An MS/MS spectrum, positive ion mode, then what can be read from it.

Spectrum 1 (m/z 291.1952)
{291.195[100] [precursor]|273.185[23] [C18H25O2+ loss of H2O]|85.065[21]|245.190[20] [C17H25O+ loss of CH2O2]|99.080[20] [C6H11O+]|95.049[17] [C6H7O+]|187.112[16] [C13H15O+]|137.096[15] [C9H13O+]|109.101[14] [C8H13+]|107.086[14] [C8H11+]|151.112[14] [C10H15O+]|145.101[13] [C11H13+]|207.138[13] [C13H19O2+ loss of C5H8O]|193.122[13] [C12H17O2+ loss of C6H10O]|81.070[12] [C6H9+]|95.086[12] [C7H11+]|163.112[12] [C11H15O+]|93.070[11] [C7H9+]|175.112[11] [C12H15O+]|107.049[11] [C7H7O+]|119.086[10] [C9H11+]|131.085[10]}
ID: Level 3: related to FA 18:4, with +O -H2 (+13.9793 Da). Likely C18H26O3, observed as [M+H]+. Treat the relationship as a lead only. RT = 5.3 min

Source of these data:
Study organism: Homo sapiens
Acquired on: Q Exactive
Run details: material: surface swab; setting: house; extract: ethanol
Data set: Homechem LCMS data
